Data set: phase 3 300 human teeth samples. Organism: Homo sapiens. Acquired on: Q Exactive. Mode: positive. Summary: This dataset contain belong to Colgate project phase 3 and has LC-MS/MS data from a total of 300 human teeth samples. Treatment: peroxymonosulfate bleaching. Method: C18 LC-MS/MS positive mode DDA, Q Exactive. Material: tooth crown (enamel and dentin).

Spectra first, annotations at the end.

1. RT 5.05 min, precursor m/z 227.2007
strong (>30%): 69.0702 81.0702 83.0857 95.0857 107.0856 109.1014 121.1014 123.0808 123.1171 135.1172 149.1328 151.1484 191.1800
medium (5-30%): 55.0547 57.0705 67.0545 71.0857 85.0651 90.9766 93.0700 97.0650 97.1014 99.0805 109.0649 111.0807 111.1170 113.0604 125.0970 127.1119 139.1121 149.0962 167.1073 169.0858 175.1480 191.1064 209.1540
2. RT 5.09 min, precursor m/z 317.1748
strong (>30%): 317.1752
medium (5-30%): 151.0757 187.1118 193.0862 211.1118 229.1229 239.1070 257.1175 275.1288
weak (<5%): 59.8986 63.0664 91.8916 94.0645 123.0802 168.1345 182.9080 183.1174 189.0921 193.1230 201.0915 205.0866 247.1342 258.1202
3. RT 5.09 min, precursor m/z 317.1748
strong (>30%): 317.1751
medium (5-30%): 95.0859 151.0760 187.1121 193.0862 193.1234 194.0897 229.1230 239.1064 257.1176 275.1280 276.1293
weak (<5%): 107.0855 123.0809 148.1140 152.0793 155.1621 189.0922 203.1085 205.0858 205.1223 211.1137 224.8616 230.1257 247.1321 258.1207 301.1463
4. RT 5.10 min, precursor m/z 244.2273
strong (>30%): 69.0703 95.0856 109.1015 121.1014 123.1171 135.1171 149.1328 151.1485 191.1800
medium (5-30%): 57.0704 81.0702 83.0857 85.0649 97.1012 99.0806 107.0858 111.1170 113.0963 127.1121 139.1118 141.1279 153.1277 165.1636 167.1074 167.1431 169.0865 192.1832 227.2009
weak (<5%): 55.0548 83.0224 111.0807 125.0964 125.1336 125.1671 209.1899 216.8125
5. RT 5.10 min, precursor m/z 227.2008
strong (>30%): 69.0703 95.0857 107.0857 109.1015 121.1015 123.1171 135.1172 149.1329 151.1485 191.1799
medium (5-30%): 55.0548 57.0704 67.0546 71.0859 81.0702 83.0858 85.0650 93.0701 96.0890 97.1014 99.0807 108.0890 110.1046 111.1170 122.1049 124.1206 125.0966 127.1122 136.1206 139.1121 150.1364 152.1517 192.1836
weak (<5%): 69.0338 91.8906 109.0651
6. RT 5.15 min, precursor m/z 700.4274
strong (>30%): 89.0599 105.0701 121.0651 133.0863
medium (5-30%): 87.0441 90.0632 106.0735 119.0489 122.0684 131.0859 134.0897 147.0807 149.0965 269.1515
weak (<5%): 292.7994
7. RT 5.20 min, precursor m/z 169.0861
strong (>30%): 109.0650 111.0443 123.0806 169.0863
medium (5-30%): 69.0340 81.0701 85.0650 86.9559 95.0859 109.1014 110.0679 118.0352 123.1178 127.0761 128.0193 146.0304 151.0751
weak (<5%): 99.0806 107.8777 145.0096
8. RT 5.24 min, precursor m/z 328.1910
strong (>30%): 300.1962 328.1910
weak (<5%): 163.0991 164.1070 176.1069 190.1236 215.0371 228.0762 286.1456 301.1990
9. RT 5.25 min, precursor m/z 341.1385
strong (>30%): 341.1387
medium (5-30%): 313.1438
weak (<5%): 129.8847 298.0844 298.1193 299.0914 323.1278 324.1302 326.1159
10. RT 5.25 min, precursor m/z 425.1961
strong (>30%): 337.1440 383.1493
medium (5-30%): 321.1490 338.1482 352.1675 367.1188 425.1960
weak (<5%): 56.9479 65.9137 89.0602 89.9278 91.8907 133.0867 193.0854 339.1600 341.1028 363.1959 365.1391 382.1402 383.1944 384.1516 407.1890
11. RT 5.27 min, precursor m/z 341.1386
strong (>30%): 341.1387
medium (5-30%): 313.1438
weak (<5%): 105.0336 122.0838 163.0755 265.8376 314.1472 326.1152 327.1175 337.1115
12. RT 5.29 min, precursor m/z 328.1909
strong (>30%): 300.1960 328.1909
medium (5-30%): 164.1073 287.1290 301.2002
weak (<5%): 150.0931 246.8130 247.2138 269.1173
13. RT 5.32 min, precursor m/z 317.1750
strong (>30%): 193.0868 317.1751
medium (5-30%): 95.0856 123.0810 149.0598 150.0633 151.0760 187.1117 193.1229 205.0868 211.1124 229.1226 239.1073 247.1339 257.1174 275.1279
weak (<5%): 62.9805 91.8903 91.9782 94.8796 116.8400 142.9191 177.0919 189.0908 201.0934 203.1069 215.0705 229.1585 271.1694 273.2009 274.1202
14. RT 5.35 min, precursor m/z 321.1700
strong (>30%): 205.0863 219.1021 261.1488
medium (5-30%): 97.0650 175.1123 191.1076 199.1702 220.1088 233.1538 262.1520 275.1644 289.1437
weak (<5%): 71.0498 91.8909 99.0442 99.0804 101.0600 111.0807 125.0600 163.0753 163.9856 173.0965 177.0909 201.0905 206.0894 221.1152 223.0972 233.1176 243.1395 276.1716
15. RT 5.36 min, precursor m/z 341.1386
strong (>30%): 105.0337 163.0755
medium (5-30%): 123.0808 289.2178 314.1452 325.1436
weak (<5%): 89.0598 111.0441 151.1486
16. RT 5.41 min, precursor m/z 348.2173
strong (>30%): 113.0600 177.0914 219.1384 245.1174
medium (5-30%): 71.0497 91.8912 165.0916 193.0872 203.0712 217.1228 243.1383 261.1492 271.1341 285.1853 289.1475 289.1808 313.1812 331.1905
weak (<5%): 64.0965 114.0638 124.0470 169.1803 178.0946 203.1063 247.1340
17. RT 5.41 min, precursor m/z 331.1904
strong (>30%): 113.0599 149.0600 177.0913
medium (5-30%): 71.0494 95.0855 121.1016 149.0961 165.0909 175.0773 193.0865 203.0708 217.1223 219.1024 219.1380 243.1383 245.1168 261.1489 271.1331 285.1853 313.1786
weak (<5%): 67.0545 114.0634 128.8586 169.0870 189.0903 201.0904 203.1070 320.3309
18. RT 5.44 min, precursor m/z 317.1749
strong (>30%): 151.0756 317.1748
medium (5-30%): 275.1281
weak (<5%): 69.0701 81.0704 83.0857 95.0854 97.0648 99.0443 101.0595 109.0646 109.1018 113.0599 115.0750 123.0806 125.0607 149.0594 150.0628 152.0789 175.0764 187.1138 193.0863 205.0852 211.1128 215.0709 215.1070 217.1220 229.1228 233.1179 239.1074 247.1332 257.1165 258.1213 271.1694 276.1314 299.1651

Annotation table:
1 (227.2007): Ion formula C14H27O2+; adduct and structure open.
Peak assignments: 55.0547 C4H7+ (loss of C10H20O2); 57.0705 C4H9+ (loss of C10H18O2); 67.0545 C5H7+ (loss of C9H20O2); 69.0702 C5H9+ (loss of C9H18O2); 71.0857 C5H11+ (loss of C9H16O2); 81.0702 C6H9+ (loss of C8H18O2); 83.0857 C6H11+ (loss of C8H16O2); 85.0651 C5H9O+ (loss of C9H18O); 93.0700 C7H9+ (loss of C7H18O2); 95.0857 C7H11+ (loss of C7H16O2); 97.0650 C6H9O+ (loss of C8H18O); 97.1014 C7H13+ (loss of C7H14O2); 99.0805 C6H11O+ (loss of C8H16O); 107.0856 C8H11+ (loss of C6H16O2); 109.0649 C7H9O+ (loss of C7H18O); 109.1014 C8H13+ (loss of C6H14O2); 111.0807 C7H11O+ (loss of C7H16O); 111.1170 C8H15+ (loss of C6H12O2); 113.0604 C6H9O2+ (loss of C8H18); 121.1014 C9H13+ (loss of C5H14O2); 123.1171 C9H15+ (loss of C5H12O2); 125.0970 C8H13O+ (loss of C6H14O); 127.1119 C8H15O+ (loss of C6H12O); 139.1121 C9H15O+ (loss of C5H12O); 149.1328 C11H17+ (loss of C3H10O2); 151.1484 C11H19+ (loss of C3H8O2); 175.1480 C13H19+ (loss of CH8O2); 191.1800 C14H23+ (loss of 2 H2O)
2 (317.1748): Likely formula C19H24O4 ([M+H]+, ion C19H25O4+).
Peak assignments: 151.0757 C9H11O2+ (loss of C10H14O2); 183.1174 C14H15+ (loss of C5H10O4); 187.1118 C13H15O+ (loss of C6H10O3); 189.0921 C12H13O2+ (loss of C7H12O2); 193.0862 C11H13O3+ (loss of C8H12O); 193.1230 C12H17O2+ (loss of C7H8O2); 201.0915 C13H13O2+ (loss of C6H12O2); 205.0866 C12H13O3+ (loss of C7H12O); 211.1118 C15H15O+ (loss of C4H10O3); 229.1229 C15H17O2+ (loss of C4H8O2); 239.1070 C16H15O2+ (loss of C3H10O2); 247.1342 C15H19O3+ (loss of C4H6O); 257.1175 C16H17O3+ (loss of C3H8O); 275.1288 C16H19O4+ (loss of C3H6); 317.1752 C19H25O4+ precursor
3 (317.1748): Likely formula C19H24O4 ([M+H]+, ion C19H25O4+). Confidence 0.97.
Peak assignments: 95.0859 C7H11+; 107.0855 C8H11+; 151.0760 C9H11O2+ (loss of C10H14O2); 187.1121 C13H15O+ (loss of C6H10O3); 189.0922 C12H13O2+ (loss of C7H12O2); 193.0862 C11H13O3+ (loss of C8H12O); 193.1234 C12H17O2+ (loss of C7H8O2); 205.0858 C12H13O3+ (loss of C7H12O); 205.1223 C13H17O2+ (loss of C6H8O2); 229.1230 C15H17O2+ (loss of C4H8O2); 239.1064 C16H15O2+ (loss of C3H10O2); 257.1176 C16H17O3+ (loss of C3H8O); 275.1280 C16H19O4+ (loss of C3H6); 317.1751 C19H25O4+ precursor
4 (244.2273): Ion formula C14H30NO2+; adduct and structure open.
Peak assignments: 55.0548 C4H7+ (loss of C10H23NO2); 57.0704 C4H9+ (loss of C10H21NO2); 69.0703 C5H9+ (loss of C9H21NO2); 81.0702 C6H9+ (loss of C8H21NO2); 83.0857 C6H11+ (loss of C8H19NO2); 85.0649 C5H9O+ (loss of C9H21NO); 95.0856 C7H11+ (loss of C7H19NO2); 97.1012 C7H13+ (loss of C7H17NO2); 99.0806 C6H11O+ (loss of C8H19NO); 107.0858 C8H11+ (loss of C6H19NO2); 109.1015 C8H13+ (loss of C6H17NO2); 111.1170 C8H15+ (loss of C6H15NO2); 113.0963 C7H13O+ (loss of C7H17NO); 121.1014 C9H13+ (loss of C5H17NO2); 123.1171 C9H15+ (loss of C5H15NO2); 125.0964 C8H13O+ (loss of C6H17NO); 127.1121 C8H15O+ (loss of C6H15NO); 141.1279 C9H17O+ (loss of C5H13NO); 149.1328 C11H17+ (loss of C3H13NO2); 151.1485 C11H19+ (loss of C3H11NO2); 165.1636 C12H21+ (loss of C2H9NO2); 167.1431 C11H19O+ (loss of C3H11NO); 191.1800 C14H23+ (loss of 2 H2O + NH3); 227.2009 C14H27O2+ (loss of NH3)
5 (227.2008): Ion formula C14H27O2+; adduct and structure open.
Peak assignments: 55.0548 C4H7+ (loss of C10H20O2); 57.0704 C4H9+ (loss of C10H18O2); 67.0546 C5H7+ (loss of C9H20O2); 69.0338 C4H5O+ (loss of C10H22O); 69.0703 C5H9+ (loss of C9H18O2); 71.0859 C5H11+ (loss of C9H16O2); 81.0702 C6H9+ (loss of C8H18O2); 83.0858 C6H11+ (loss of C8H16O2); 85.0650 C5H9O+ (loss of C9H18O); 93.0701 C7H9+ (loss of C7H18O2); 95.0857 C7H11+ (loss of C7H16O2); 97.1014 C7H13+ (loss of C7H14O2); 99.0807 C6H11O+ (loss of C8H16O); 107.0857 C8H11+ (loss of C6H16O2); 109.0651 C7H9O+ (loss of C7H18O); 109.1015 C8H13+ (loss of C6H14O2); 111.1170 C8H15+ (loss of C6H12O2); 121.1015 C9H13+ (loss of C5H14O2); 123.1171 C9H15+ (loss of C5H12O2); 125.0966 C8H13O+ (loss of C6H14O); 127.1122 C8H15O+ (loss of C6H12O); 139.1121 C9H15O+ (loss of C5H12O); 149.1329 C11H17+ (loss of C3H10O2); 151.1485 C11H19+ (loss of C3H8O2); 191.1799 C14H23+ (loss of 2 H2O)
6 (700.4274): Likely formula C36H58O12 ([M+NH4]+, ion C36H62NO12+).
Peak assignments: 87.0441 C4H7O2+; 89.0599 C4H9O2+; 105.0701 C8H9+; 119.0489 C8H7O+; 121.0651 C8H9O+; 131.0859 C10H11+; 133.0863 C6H13O3+; 147.0807 C10H11O+; 149.0965 C10H13O+
7 (169.0861): Likely formula C9H12O3 ([M+H]+, ion C9H13O3+). Confidence 0.81.
Possible structures for C9H12O3 [M+H]+ (probability): 3,5-dimethyl-5-(2-oxopropyl)furan-2-one, CC(=O)CC1(C)C=C(C)C(=O)O1 (0.10); 3-methyl-2-(3-oxobutyl)-2H-furan-5-one, CC(=O)CCC1OC(=O)C=C1C (0.08); CC(=O)CC1(C)OC(C)=CC1=O (in silico) (0.04); other (0.78)
Peak assignments: 69.0340 C4H5O+ (loss of C5H8O2); 81.0701 C6H9+ (loss of C3H4O3); 85.0650 C5H9O+ (loss of C4H4O2); 95.0859 C7H11+ (loss of C2H2O3); 99.0806 C6H11O+ (loss of C3H2O2); 109.0650 C7H9O+ (loss of C2H4O2); 111.0443 C6H7O2+ (loss of C3H6O); 127.0761 C7H11O2+ (loss of C2H2O); 151.0751 C9H11O2+ (loss of H2O); 169.0863 C9H13O3+ precursor
8 (328.1910): Ion formula C20H26NO3+; adduct and structure open.
Peak assignments: 164.1070 C10H14NO+ (loss of C10H12O2); 176.1069 C11H14NO+ (loss of C9H12O2); 190.1236 C12H16NO+ (loss of C8H10O2); 286.1456 C17H20NO3+ (loss of C3H6); 300.1962 C19H26NO2+ (loss of CO); 328.1910 C20H26NO3+ precursor
9 (341.1385): Ion formula C20H21O5+; adduct and structure open.
Peak assignments: 298.0844 C17H14O5+•; 299.0914 C17H15O5+ (loss of C3H6); 313.1438 C19H21O4+ (loss of CO); 323.1278 C20H19O4+ (loss of H2O); 326.1159 C19H18O5+•; 341.1387 C20H21O5+ precursor
10 (425.1961): Tentative composition C25H29O6+.
Peak assignments: 321.1490 C21H21O3+ (loss of C4H8O3); 337.1440 C21H21O4+ (loss of C4H8O2); 352.1675 C22H24O4+•; 367.1188 C21H19O6+ (loss of C4H10); 383.1493 C22H23O6+ (loss of C3H6); 425.1960 C25H29O6+ precursor
11 (341.1386): Ion formula C20H21O5+; adduct and structure open. Confidence 0.98.
Peak assignments: 105.0336 C7H5O+; 163.0755 C10H11O2+ (loss of C10H10O3); 313.1438 C19H21O4+ (loss of CO); 326.1152 C19H18O5+•; 341.1387 C20H21O5+ precursor
12 (328.1909): Ion formula C20H26NO3+; adduct and structure open. Confidence 0.99.
Peak assignments: 164.1073 C10H14NO+ (loss of C10H12O2); 269.1173 C17H17O3+ (loss of C3H9N); 300.1960 C19H26NO2+ (loss of CO); 328.1909 C20H26NO3+ precursor
13 (317.1750): Ion formula C19H25O4+; adduct and structure open. Confidence 1.00.
Peak assignments: 95.0856 C7H11+; 149.0598 C9H9O2+ (loss of C10H16O2); 151.0760 C9H11O2+ (loss of C10H14O2); 177.0919 C11H13O2+ (loss of C8H12O2); 187.1117 C13H15O+ (loss of C6H10O3); 189.0908 C12H13O2+ (loss of C7H12O2); 193.0868 C11H13O3+ (loss of C8H12O); 193.1229 C12H17O2+ (loss of C7H8O2); 203.1069 C13H15O2+ (loss of C6H10O2); 205.0868 C12H13O3+ (loss of C7H12O); 211.1124 C15H15O+ (loss of C4H10O3); 215.0705 C13H11O3+ (loss of C6H14O); 229.1226 C15H17O2+ (loss of C4H8O2); 229.1585 C16H21O+ (loss of C3H4O3); 239.1073 C16H15O2+ (loss of C3H10O2); 247.1339 C15H19O3+ (loss of C4H6O); 257.1174 C16H17O3+ (loss of C3H8O); 271.1694 C18H23O2+ (loss of CH2O2); 275.1279 C16H19O4+ (loss of C3H6); 317.1751 C19H25O4+ precursor
14 (321.1700): Likely formula C18H24O5 ([M+H]+, ion C18H25O5+).
Peak assignments: 97.0650 C6H9O+; 173.0965 C12H13O+ (loss of C6H12O4); 175.1123 C12H15O+ (loss of C6H10O4); 191.1076 C12H15O2+ (loss of C6H10O3); 205.0863 C12H13O3+ (loss of C6H12O2); 219.1021 C13H15O3+ (loss of C5H10O2); 223.0972 C12H15O4+ (loss of C6H10O); 233.1538 C15H21O2+ (loss of C3H4O3); 261.1488 C16H21O3+ (loss of C2H4O2); 275.1644 C17H23O3+ (loss of CH2O2); 289.1437 C17H21O4+ (loss of CH4O)
15 (341.1386): Ion formula C20H21O5+; adduct and structure open. Likely class: Benzene and substituted derivatives.
Peak assignments: 105.0337 C7H5O+; 111.0441 C6H7O2+; 163.0755 C10H11O2+ (loss of C10H10O3)
16 (348.2173): Likely formula C20H26O4 ([M+NH4]+, ion C20H30NO4+). Confidence 0.97.
Peak assignments: 71.0497 C4H7O+; 113.0600 C6H9O2+; 165.0916 C10H13O2+ (loss of C10H17NO2); 177.0914 C11H13O2+ (loss of C9H17NO2); 193.0872 C11H13O3+ (loss of C9H17NO); 203.0712 C12H11O3+ (loss of C8H19NO); 203.1063 C13H15O2+ (loss of C7H15NO2); 217.1228 C14H17O2+ (loss of C6H13NO2); 219.1384 C14H19O2+ (loss of C6H11NO2); 243.1383 C16H19O2+ (loss of C4H11NO2); 245.1174 C15H17O3+ (loss of C5H13NO); 247.1340 C15H19O3+ (loss of C5H11NO); 261.1492 C16H21O3+ (loss of C4H9NO); 271.1341 C17H19O3+ (loss of C3H11NO); 285.1853 C19H25O2+ (loss of CH5NO2); 289.1808 C18H25O3+ (loss of C2H5NO); 313.1812 C20H25O3+ (loss of H2O + NH3); 331.1905 C20H27O4+ (loss of NH3)
17 (331.1904): Ion formula C20H27O4+; adduct and structure open. Confidence 1.00.
Peak assignments: 71.0494 C4H7O+; 95.0855 C7H11+; 113.0599 C6H9O2+; 121.1016 C9H13+; 149.0600 C9H9O2+ (loss of C11H18O2); 149.0961 C10H13O+ (loss of C10H14O3); 165.0909 C10H13O2+ (loss of C10H14O2); 169.0870 C9H13O3+ (loss of C11H14O); 177.0913 C11H13O2+ (loss of C9H14O2); 193.0865 C11H13O3+ (loss of C9H14O); 203.0708 C12H11O3+ (loss of C8H16O); 203.1070 C13H15O2+ (loss of C7H12O2); 217.1223 C14H17O2+ (loss of C6H10O2); 219.1024 C13H15O3+ (loss of C7H12O); 219.1380 C14H19O2+ (loss of C6H8O2); 243.1383 C16H19O2+ (loss of C4H8O2); 245.1168 C15H17O3+ (loss of C5H10O); 261.1489 C16H21O3+ (loss of C4H6O); 271.1331 C17H19O3+ (loss of C3H8O); 285.1853 C19H25O2+ (loss of CH2O2)
18 (317.1749): Ion formula C19H25O4+; adduct and structure open. Confidence 1.00.
Peak assignments: 69.0701 C5H9+; 81.0704 C6H9+; 83.0857 C6H11+; 95.0854 C7H11+; 97.0648 C6H9O+; 99.0443 C5H7O2+; 101.0595 C5H9O2+; 109.0646 C7H9O+; 109.1018 C8H13+; 113.0599 C6H9O2+; 115.0750 C6H11O2+; 125.0607 C7H9O2+ (loss of C12H16O2); 149.0594 C9H9O2+ (loss of C10H16O2); 151.0756 C9H11O2+ (loss of C10H14O2); 175.0764 C11H11O2+ (loss of C8H14O2); 193.0863 C11H13O3+ (loss of C8H12O); 211.1128 C15H15O+ (loss of C4H10O3); 215.0709 C13H11O3+ (loss of C6H14O); 215.1070 C14H15O2+ (loss of C5H10O2); 229.1228 C15H17O2+ (loss of C4H8O2); 233.1179 C14H17O3+ (loss of C5H8O); 239.1074 C16H15O2+ (loss of C3H10O2); 247.1332 C15H19O3+ (loss of C4H6O); 257.1165 C16H17O3+ (loss of C3H8O); 271.1694 C18H23O2+ (loss of CH2O2); 275.1281 C16H19O4+ (loss of C3H6); 299.1651 C19H23O3+ (loss of H2O); 317.1748 C19H25O4+ precursor
